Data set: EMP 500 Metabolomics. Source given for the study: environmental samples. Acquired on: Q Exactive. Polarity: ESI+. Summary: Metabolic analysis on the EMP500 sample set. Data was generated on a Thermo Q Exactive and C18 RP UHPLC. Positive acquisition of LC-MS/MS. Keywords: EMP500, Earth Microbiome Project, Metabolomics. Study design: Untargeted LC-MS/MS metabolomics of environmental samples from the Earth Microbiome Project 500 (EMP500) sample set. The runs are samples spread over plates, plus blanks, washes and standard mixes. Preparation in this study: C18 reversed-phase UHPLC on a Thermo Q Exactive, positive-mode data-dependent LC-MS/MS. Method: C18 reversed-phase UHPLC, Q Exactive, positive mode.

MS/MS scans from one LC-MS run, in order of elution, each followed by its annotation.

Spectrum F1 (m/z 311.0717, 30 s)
# +++ (>50%)
213.0356 [C4H9N2O8+]; 311.0719 [precursor]
# ++ (15-50%)
70.0654 [C4H8N+]; 73.0286 [C3H5O2+]; 81.0337 [C5H5O+]; 84.0445 [C4H6NO+]; 84.0809 [C5H10N+]; 86.0965 [C5H12N+]; 89.0597 [C4H9O2+]; 99.0440 [C5H7O2+]; 117.0546 [C5H9O3+]; 129.1023; 136.0757 [C8H10NO+]; 160.1333; 165.0548; 182.0813; 185.0423; 203.0517 [C3H11N2O8+]; 204.1595; 231.0462 [C4H11N2O9+]; 239.0513 [C6H11N2O8+]; 247.1075
-> Ion C9H15N2O10+; neutral C9H14N2O10, RDBE 4; structure open.

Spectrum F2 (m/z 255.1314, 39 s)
# +++ (>50%)
255.1313 [precursor]
# ++ (15-50%)
87.0441 [C4H7O2+]; 142.0475 [C4H9NNaO3+]; 208.9550; 211.1054 [C8H16N2NaO3+]
# + (<15%)
70.0654 [C4H8N+]; 72.0811 [C4H10N+]; 80.9480; 84.0809 [C5H10N+]; 86.0964 [C5H12N+]; 89.0597 [C4H9O2+]; 98.0212 [C2H5NNaO2+]; 110.0717; 120.0808 [C8H10N+]; 129.1021 [C6H13N2O+]; 131.0702 [C6H11O3+]; 136.0761 [C8H10NO+]; 156.0767; 175.0962 [C8H15O4+]; 209.9559; 231.9705; 239.1483
-> C10H20N2NaO4+; most likely C10H20N2O4 as [M+Na]+. No structure assigned. Likely class: Carboxylic acids and derivatives. (p = 0.93)

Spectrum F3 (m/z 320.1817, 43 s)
# +++ (>50%)
86.0965 [C5H12N+]; 116.0707 [C5H10NO2+]; 143.0816 [C6H11N2O2+]; 161.0922 [C6H13N2O3+]; 189.0871 [C7H13N2O4+]
# ++ (15-50%)
60.0448 [C2H6NO+]; 70.0655 [C4H8N+]; 74.0603 [C3H8NO+]; 84.0810 [C5H10N+]; 98.0601 [C5H8NO+]; 132.1020 [C6H14NO2+]; 302.1704 [C13H24N3O5+]
# + (<15%)
72.0812 [C4H10N+]; 84.0445 [C4H6NO+]; 129.1027 [C6H13N2O+]; 147.0766 [C5H11N2O3+]; 159.0917 [C10H11N2+]; 171.0766 [C7H11N2O3+]; 197.1291 [C10H17N2O2+]; 233.1497 [C10H21N2O4+]; 243.1342 [C11H19N2O4+]; 303.0975
-> C13H26N3O6+; most likely C13H25N3O6 as [M+H]+. No structure assigned. Likely class: Carboxylic acids and derivatives. (p = 0.99).
Candidates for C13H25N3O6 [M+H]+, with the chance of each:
- Ser-Thr-Ile, CCC(C)C(NC(=O)C(NC(=O)C(N)CO)C(C)O)C(=O)O: 0.11
- Ser-Thr-Leu, CC(C)CC(NC(=O)C(NC(=O)C(N)CO)C(C)O)C(=O)O: 0.09
- not listed: 0.80

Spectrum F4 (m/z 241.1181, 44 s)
# +++ (>50%)
223.1080 [C11H15N2O3+]
# ++ (15-50%)
149.0711 [C8H9N2O+]; 151.0867 [C8H11N2O+]; 163.0867 [C9H11N2O+]; 208.0844 [C10H12N2O3+•]
# + (<15%)
72.0809 [C4H10N+]; 84.0809 [C5H10N+]; 86.0966 [C5H12N+]; 89.0598 [C4H9O2+]; 120.0809 [C8H10N+]; 129.1022 [C6H13N2O+]; 133.0860; 136.0631; 142.9386; 166.0736; 175.0968 [C8H15O4+]; 176.0586; 181.0972 [C9H13N2O2+]; 195.1230; 211.1075 [C10H15N2O3+]; 224.1111; 241.1195 [precursor]
-> C11H17N2O4+; most likely C11H16N2O4 as [M+H]+. No structure assigned. Likely class: Benzene and substituted derivatives. (p = 0.95)

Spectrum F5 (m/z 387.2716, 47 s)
# +++ (>50%)
70.0655 [C4H8N+]; 387.2706 [precursor]
# ++ (15-50%)
72.0811 [C4H10N+]; 84.0809 [C5H10N+]; 86.0966 [C5H12N+]; 89.0598; 133.0860; 169.1339 [C9H17N2O+]; 211.1558 [C10H19N4O+]; 274.1873 [C11H24N5O3+]
# + (<15%)
60.0561; 80.9480; 84.0444 [C4H6NO+]; 101.0709 [C4H9N2O+]; 112.0869 [C5H10N3+]; 116.0707 [C5H10NO2+]; 129.0659 [C5H9N2O2+]; 129.1028 [C6H13N2O+]; 157.1089 [C6H13N4O+]; 228.1816 [C10H22N5O+]; 257.1607 [C11H21N4O3+]; 370.2483
-> C17H35N6O4+; most likely C17H34N6O4 as [M+H]+. No structure assigned. Likely class: Polypeptides. (p = 0.96)

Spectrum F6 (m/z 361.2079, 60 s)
# +++ (>50%)
74.0603 [C3H8NO+]; 86.0965 [C5H12N+]; 102.0914 [C5H12NO+]; 119.0816 [C4H11N2O2+]; 230.1137 [C9H16N3O4+]
# ++ (15-50%)
72.0810 [C4H10N+]; 84.0445 [C4H6NO+]; 84.0809 [C5H10N+]; 123.1169 [C9H15+]; 132.1021 [C6H14NO2+]; 159.0768 [C6H11N2O3+]; 195.0765 [C9H11N2O3+]; 199.1805 [C11H23N2O+]; 361.2065 [precursor]
# + (<15%)
70.0654 [C4H8N+]; 103.0946; 122.0813 [C4H12NO3+]; 129.1022 [C6H13N2O+]; 131.0816 [C5H11N2O2+]; 197.1282 [C10H17N2O2+]; 203.1397 [C9H19N2O3+]; 212.1033 [C9H14N3O3+]
-> C15H29N4O6+; most likely C15H28N4O6 as [M+H]+. No structure assigned. (p = 0.92)

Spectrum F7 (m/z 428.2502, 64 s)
# +++ (>50%)
70.0654 [C4H8N+]; 215.1392 [C10H19N2O3+]
# ++ (15-50%)
143.0815 [C6H11N2O2+]
# + (<15%)
72.0810 [C4H10N+]; 74.0602; 80.9480; 84.0446; 84.0809 [C5H10N+]; 86.0966 [C5H12N+]; 110.0710; 115.0868 [C5H11N2O+]; 116.0705; 129.1021 [C6H13N2O+]; 141.1022 [C7H13N2O+]; 169.0974 [C8H13N2O2+]; 169.1338; 187.1083; 214.1180; 216.1431; 286.1767 [C13H24N3O4+]
-> C19H34N5O6+; most likely C19H33N5O6 as [M+H]+. No structure assigned. (p = 0.94).
Candidates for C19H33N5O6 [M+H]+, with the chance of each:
- CC(C)C(NC(=O)C1CCCN1C(=O)C(NC(=O)C(N)CC(N)=O)C(C)C)C(=O)O (in silico): 0.08
- CC(N)C(=O)NC(C)C(=O)NC(C)C(=O)N1CCCC1C(=O)NC(C(=O)O)C(C)C: 0.05
- not listed: 0.87

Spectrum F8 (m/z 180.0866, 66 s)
# +++ (>50%)
73.0287 [C3H5O2+]; 84.0809; 85.0285 [C4H5O2+]; 86.0965; 100.0243; 127.0390 [C6H7O3+]
# ++ (15-50%)
57.0340 [C3H5O+]; 69.0338 [C4H5O+]; 69.0703 [C5H9+]; 117.0546 [C5H9O3+]; 129.1022; 145.0497 [C6H9O4+]
# + (<15%)
55.0186 [C3H3O+]; 55.0547 [C4H7+]; 72.0811; 89.0597 [C4H9O2+]; 97.0285 [C5H5O2+]; 99.0441 [C5H7O2+]; 105.0338; 111.9686; 118.0350; 147.1126
-> The ion is C6H14NO5+. (p = 1.00)

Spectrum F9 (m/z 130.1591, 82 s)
# +++ (>50%)
130.1591 [precursor]
# ++ (15-50%)
57.0703 [C4H9+]; 74.0966 [C4H12N+]
# + (<15%)
71.9295; 84.0115; 84.0445; 84.0809; 87.0041; 87.0440; 88.9526; 88.9903; 96.0092; 97.0077; 102.0219; 107.0009; 107.9506; 111.0332; 113.9637; 119.0176; 120.0325; 125.0111; 125.9609
-> The ion is C8H20N+. Likely class: Organonitrogen compounds. (p = 0.99)

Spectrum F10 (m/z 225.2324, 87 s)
# +++ (>50%)
72.0810 [C4H10N+]
# ++ (15-50%)
69.0702 [C5H9+]; 70.0654 [C4H8N+]; 84.0809 [C5H10N+]; 154.1591 [C10H20N+]; 225.2327 [precursor]
# + (<15%)
73.0843; 84.0448; 84.9597; 86.0965 [C5H12N+]; 109.0284; 120.0808; 129.1023; 138.1275 [C9H16N+]; 140.1434 [C9H18N+]; 157.1700 [C9H21N2+]; 164.9204; 179.1065; 185.0431; 202.9956; 207.0767; 208.2061 [C14H26N+]
-> C14H29N2+; most likely C14H28N2 as [M+H]+. No structure assigned. Likely class: Organonitrogen compounds. (p = 0.95)

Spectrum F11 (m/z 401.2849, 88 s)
# +++ (>50%)
70.0654 [C4H8N+]; 86.0965 [C5H12N+]; 401.2872 [precursor]
# ++ (15-50%)
72.0810 [C4H10N+]; 84.0809 [C5H10N+]; 112.0869 [C5H10N3+]; 129.1022 [C6H13N2O+]; 183.1491 [C10H19N2O+]; 225.1712 [C11H21N4O+]; 288.2026 [C12H26N5O3+]
# + (<15%)
60.0561; 84.0445 [C4H6NO+]; 116.0706 [C5H10NO2+]; 136.0755 [C8H10NO+]; 140.0816 [C6H10N3O+]; 157.1085 [C6H13N4O+]; 175.1194 [C6H15N4O2+]; 229.1545 [C11H21N2O3+]; 242.1980 [C11H24N5O+]; 270.1924 [C12H24N5O2+]; 271.1757 [C12H23N4O3+]; 384.2602 [C18H34N5O4+]
-> C18H37N6O4+; most likely C18H36N6O4 as [M+H]+. No structure assigned. Likely class: Polypeptides. (p = 0.98).
Candidates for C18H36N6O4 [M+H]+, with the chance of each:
- Arg-Ile-Ile, CCC(C)C(NC(=O)C(NC(=O)C(N)CCCN=C(N)N)C(C)CC)C(=O)O: 0.08
- Arg-Ile-Leu, CCC(C)C(NC(=O)C(N)CCCN=C(N)N)C(=O)NC(CC(C)C)C(=O)O: 0.04
- Arg-Leu-Ile, CCC(C)C(NC(=O)C(CC(C)C)NC(=O)C(N)CCCN=C(N)N)C(=O)O: 0.04
- not listed: 0.84

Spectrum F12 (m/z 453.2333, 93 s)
# +++ (>50%)
70.0654 [C4H8N+]; 86.0965 [C5H12N+]; 136.0757 [C8H10NO+]; 187.1441 [C9H19N2O2+]
# ++ (15-50%)
72.0811 [C4H10N+]; 74.0603 [C3H8NO+]; 84.0445 [C4H6NO+]; 84.0808 [C5H10N+]; 101.0709 [C4H9N2O+]; 120.0808 [C8H10N+]; 129.1022 [C6H13N2O+]; 215.1389 [C10H19N2O3+]; 239.1026 [C11H15N2O4+]; 453.2368 [precursor]
# + (<15%)
56.0499 [C3H6N+]; 60.0449 [C2H6NO+]; 102.0550 [C4H8NO2+]; 110.0713 [C5H8N3+]; 143.1178 [C7H15N2O+]; 145.0970 [C6H13N2O2+]; 166.0862 [C9H12NO2+]; 235.1070 [C12H15N2O3+]
-> C21H33N4O7+; most likely C21H32N4O7 as [M+H]+. No structure assigned. Likely class: Polypeptides. (p = 0.98)

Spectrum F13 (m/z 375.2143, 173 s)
# +++ (>50%)
375.2149 [precursor]
# ++ (15-50%)
357.2049 [C20H30NaO4+]
# + (<15%)
67.0547 [C5H7+]; 72.0812; 81.0701 [C6H9+]; 91.0544 [C7H7+]; 93.0700 [C7H9+]; 95.0856 [C7H11+]; 97.0648 [C6H9O+]; 105.0701 [C8H9+]; 107.0857 [C8H11+]; 109.0648 [C7H9O+]; 109.1010 [C8H13+]; 119.0857 [C9H11+]; 121.1011 [C9H13+]; 131.0855 [C10H11+]; 135.0807 [C9H11O+]; 137.0960 [C9H13O+]; 145.1011 [C11H13+]; 149.0961 [C10H13O+]; 219.1743 [C15H23O+]; 339.1941
-> C20H32NaO5+; most likely C20H32O5 as [M+Na]+. No structure assigned. (p = 1.00).
Candidates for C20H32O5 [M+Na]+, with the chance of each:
- PGI2, CCCCCC(O)C=CC1C(O)CC2OC(=CCCCC(=O)O)CC21: 0.31
- Grayanotoxin II, C=C1C2CCC3C(O)C2(CC(O)C2(O)C1CC(O)C2(C)C)CC3(C)O: 0.10
- not listed: 0.59

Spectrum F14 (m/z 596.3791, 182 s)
# +++ (>50%)
596.3785 [precursor]
# ++ (15-50%)
58.0655 [C3H8N+]; 59.0735; 104.1069 [C5H14NO+]; 144.1024 [C7H14NO2+]; 236.1490 [C10H22NO5+]; 400.2319 [C20H34NO7+]; 560.3586 [C32H50NO7+]; 578.3691 [C32H52NO8+]
# + (<15%)
60.0815 [C3H10N+]; 79.0547 [C6H7+]; 81.0701 [C6H9+]; 86.0968 [C5H12N+]; 87.0443 [C4H7O2+]; 89.0600; 93.0699 [C7H9+]; 95.0491 [C6H7O+]; 100.1125 [C6H14N+]; 116.1073 [C6H14NO+]; 117.0704 [C9H9+]; 155.0841; 160.0970 [C7H14NO3+]
-> Tentative composition C32H54NO9+. (p = 0.63)

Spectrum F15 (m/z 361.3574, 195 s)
# +++ (>50%)
72.0810 [C4H10N+]; 81.0700 [C6H9+]; 361.3578 [precursor]
# ++ (15-50%)
69.0702 [C5H9+]; 95.0854 [C7H11+]; 140.1433 [C9H18N+]
# + (<15%)
67.0546; 70.0654 [C4H8N+]; 79.0543; 84.0808 [C5H10N+]; 86.0965 [C5H12N+]; 89.0597; 93.0698; 107.0855; 109.1012; 121.1011 [C9H13+]; 137.1325 [C10H17+]; 138.1276; 149.1325; 157.1700 [C9H21N2+]; 290.2836 [C20H36N+]; 344.3314
-> C24H45N2+; most likely C24H44N2 as [M+H]+. No structure assigned. (p = 0.88)

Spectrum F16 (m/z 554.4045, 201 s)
# +++ (>50%)
554.4053 [precursor]
# ++ (15-50%)
95.0855 [C7H11+]; 156.1020 [C8H14NO2+]; 238.1802 [C14H24NO2+]; 312.2162 [C17H30NO4+]; 518.3834 [C31H52NO5+]; 536.3945 [C31H54NO6+]
# + (<15%)
56.0499 [C3H6N+]; 93.0698 [C7H9+]; 102.0550 [C4H8NO2+]; 107.0855 [C8H11+]; 110.0964 [C7H12N+]; 119.0853 [C9H11+]; 121.1012 [C9H13+]; 138.0913 [C8H12NO+]; 147.1168 [C11H15+]; 220.1698 [C14H22NO+]; 294.2057 [C17H28NO3+]; 444.3481 [C28H46NO3+]; 462.3578 [C28H48NO4+]; 480.3681 [C28H50NO5+]; 500.3730 [C31H50NO4+]
-> The ion is C31H56NO7+. (p = 0.91)

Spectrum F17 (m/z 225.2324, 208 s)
# +++ (>50%)
72.0810 [C4H10N+]
# ++ (15-50%)
69.0702 [C5H9+]; 154.1590 [C10H20N+]; 225.2326 [precursor]
# + (<15%)
70.0654 [C4H8N+]; 73.0842; 84.0809 [C5H10N+]; 86.0965 [C5H12N+]; 138.1277 [C9H16N+]; 140.1433 [C9H18N+]; 155.1638; 157.1702 [C9H21N2+]; 162.0072; 208.2061 [C14H26N+]
-> C14H29N2+; most likely C14H28N2 as [M+H]+. No structure assigned. Likely class: Organonitrogen compounds. (p = 0.97)

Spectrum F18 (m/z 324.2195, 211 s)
# +++ (>50%)
124.0063 [C2H6NO3S+]; 306.2090 [C15H32NO3S+]
# ++ (15-50%)
81.0700 [C6H9+]; 95.0855 [C7H11+]; 324.2198 [precursor]
# + (<15%)
55.0547; 57.0703 [C4H9+]; 67.0545 [C5H7+]; 69.0702 [C5H9+]; 70.0653 [C4H8N+]; 71.0858 [C5H11+]; 79.0543 [C6H7+]; 83.0856 [C6H11+]; 97.1012 [C7H13+]; 105.0699; 105.9957 [C2H4NO2S+]; 109.1011 [C8H13+]; 123.1168 [C9H15+]; 131.0857 [C10H11+]; 224.2375 [C15H30N+]; 289.2158; 307.2184
-> C15H34NO4S+; most likely C15H33NO4S as [M+H]+. No structure assigned. Likely class: Organic sulfonic acids and derivatives. (p = 0.97).
Candidates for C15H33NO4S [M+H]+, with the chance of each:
- CCCCCCCCCCCCC(O)C(N)CS(=O)(=O)O (in silico): 0.16
- not listed: 0.84

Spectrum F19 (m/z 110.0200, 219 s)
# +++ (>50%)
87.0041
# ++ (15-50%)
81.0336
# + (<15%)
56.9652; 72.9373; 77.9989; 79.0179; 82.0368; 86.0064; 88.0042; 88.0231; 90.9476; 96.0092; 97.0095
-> Unassigned.

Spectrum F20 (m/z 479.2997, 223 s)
# +++ (>50%)
109.1011 [C8H13+]
# ++ (15-50%)
81.0700 [C6H9+]; 83.0492 [C5H7O+]; 93.0699 [C7H9+]; 107.0854 [C8H11+]; 121.1012 [C9H13+]; 123.1167 [C9H15+]; 145.1011 [C11H13+]; 151.1116 [C10H15O+]; 159.1169 [C12H15+]; 193.1586 [C13H21O+]; 205.1222 [C13H17O2+]
# + (<15%)
69.0338 [C4H5O+]; 95.0854 [C7H11+]; 105.0698 [C8H9+]; 109.0648 [C7H9O+]; 133.0647 [C9H9O+]; 147.0804 [C10H11O+]; 187.1115 [C13H15O+]; 201.1273 [C14H17O+]; 229.1222 [C15H17O2+]; 393.2278 [C22H33O6+]
-> The ion is C27H43O7+. (p = 1.00)

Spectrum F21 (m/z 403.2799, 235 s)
# +++ (>50%)
106.0498 [C3H8NO3+]; 145.0607 [C5H9N2O3+]
# ++ (15-50%)
114.0913 [C6H12NO+]; 131.1178 [C6H15N2O+]; 252.2320 [C16H30NO+]; 270.2423 [C16H32NO2+]; 298.2369 [C17H32NO3+]; 385.2700 [C20H37N2O5+]
# + (<15%)
60.0448 [C2H6NO+]; 69.0701 [C5H9+]; 81.0699 [C6H9+]; 83.0857 [C6H11+]; 89.0597 [C4H9O2+]; 95.0855 [C7H11+]; 109.1010 [C8H13+]; 116.0342 [C4H6NO3+]; 133.0858; 163.0712 [C5H11N2O4+]; 187.0714 [C7H11N2O4+]; 199.1805 [C11H23N2O+]; 223.2052 [C15H27O+]; 367.2591 [C20H35N2O4+]
-> C20H39N2O6+; most likely C20H38N2O6 as [M+H]+. No structure assigned. Likely class: Carboxylic acids and derivatives. (p = 0.97).
Candidates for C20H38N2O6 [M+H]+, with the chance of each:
- CC(C)CCCCCCCCCC(O)CC(=O)NCC(=O)NC(CO)C(=O)O (in silico): 0.12
- CCCCCCCCCCCCC(O)CC(=O)NCC(=O)NC(CO)C(=O)O (in silico): 0.06
- not listed: 0.82

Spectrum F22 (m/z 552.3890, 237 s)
# +++ (>50%)
552.3897 [precursor]
# ++ (15-50%)
236.1645 [C14H22NO2+]; 534.3793 [C31H52NO6+]
# + (<15%)
81.0700 [C6H9+]; 83.0856 [C6H11+]; 84.0808 [C5H10N+]; 93.0698 [C7H9+]; 95.0491 [C6H7O+]; 95.0854 [C7H11+]; 107.0853 [C8H11+]; 112.0754 [C6H10NO+]; 119.0853 [C9H11+]; 122.0963 [C8H12N+]; 123.0804 [C8H11O+]; 156.1015 [C8H14NO2+]; 208.1696 [C13H22NO+]; 218.1538 [C14H20NO+]; 442.3320 [C28H44NO3+]; 460.3451; 498.3590 [C31H48NO4+]; 516.3685 [C31H50NO5+]; 535.3826
-> The ion is C31H54NO7+. (p = 0.99)

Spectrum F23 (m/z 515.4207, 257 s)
# +++ (>50%)
114.0914 [C6H12NO+]; 131.1180 [C6H15N2O+]; 471.4310 [C31H55N2O+]
# ++ (15-50%)
403.3687 [C26H47N2O+]
# + (<15%)
69.0702 [C5H9+]; 70.0654; 72.0810 [C4H10N+]; 81.0700 [C6H9+]; 84.0808 [C5H10N+]; 93.0698 [C7H9+]; 95.0855 [C7H11+]; 107.0855 [C8H11+]; 109.1011 [C8H13+]; 121.1013; 123.1168 [C9H15+]; 135.1171 [C10H15+]; 143.1177 [C7H15N2O+]; 149.1326 [C11H17+]; 199.1808 [C11H23N2O+]; 335.3058 [C21H39N2O+]; 472.4344; 515.4218 [precursor]
-> C32H55N2O3+; most likely C32H54N2O3 as [M+H]+. No structure assigned. Likely class: Prenol lipids. (p = 0.94)

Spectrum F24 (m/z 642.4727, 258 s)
# +++ (>50%)
642.4729 [precursor]
# ++ (15-50%)
79.0544 [C6H7+]; 81.0700 [C6H9+]; 91.0541 [C7H7+]; 93.0699 [C7H9+]; 95.0854 [C7H11+]; 105.0699 [C8H9+]; 107.0853 [C8H11+]; 109.1012 [C8H13+]; 110.0600 [C6H8NO+]; 119.0854 [C9H11+]; 131.0856 [C10H11+]; 159.1168 [C12H15+]; 164.1068 [C10H14NO+]; 182.1178 [C10H16NO2+]; 316.2264 [C20H30NO2+]; 416.2793 [C25H38NO4+]; 624.4617 [C39H62NO5+]
# + (<15%)
67.0544 [C5H7+]; 112.0754 [C6H10NO+]; 121.1013 [C9H13+]; 133.1014
-> The ion is C39H64NO6+. (p = 0.97)

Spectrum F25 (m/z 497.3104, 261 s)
# +++ (>50%)
109.1012 [C8H13+]
# ++ (15-50%)
81.0699 [C6H9+]; 83.0493 [C5H7O+]; 93.0698 [C7H9+]; 123.1168 [C9H15+]; 145.1011 [C11H13+]; 151.1115 [C10H15O+]; 159.1171 [C12H15+]; 193.1588 [C13H21O+]; 205.1225 [C13H17O2+]; 247.1326 [C15H19O3+]; 393.2267 [C22H33O6+]; 461.2899 [C27H41O6+]
# + (<15%)
107.0854 [C8H11+]; 109.0648 [C7H9O+]; 121.1008 [C9H13+]; 147.0808 [C10H11O+]; 187.1115 [C13H15O+]; 211.1123 [C15H15O+]; 229.1229 [C15H17O2+]; 285.1837; 303.1957 [C19H27O3+]
-> The ion is C27H45O8+. (p = 0.98)

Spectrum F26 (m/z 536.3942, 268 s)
# +++ (>50%)
536.3942 [precursor]
# + (<15%)
56.0499 [C3H6N+]; 81.0700 [C6H9+]; 82.0652 [C5H8N+]; 95.0854 [C7H11+]; 107.0855 [C8H11+]; 110.0963 [C7H12N+]; 113.0959 [C7H13O+]; 121.1012 [C9H13+]; 133.1009; 138.0913 [C8H12NO+]; 147.1167 [C11H15+]; 156.1019 [C8H14NO2+]; 210.1852 [C13H24NO+]; 220.1696 [C14H22NO+]; 238.1799 [C14H24NO2+]; 294.2051; 312.2162 [C17H30NO4+]; 426.3369 [C28H44NO2+]; 444.3467 [C28H46NO3+]; 500.3730 [C31H50NO4+]; 518.3838 [C31H52NO5+]
-> The ion is C31H54NO6+. (p = 0.97)
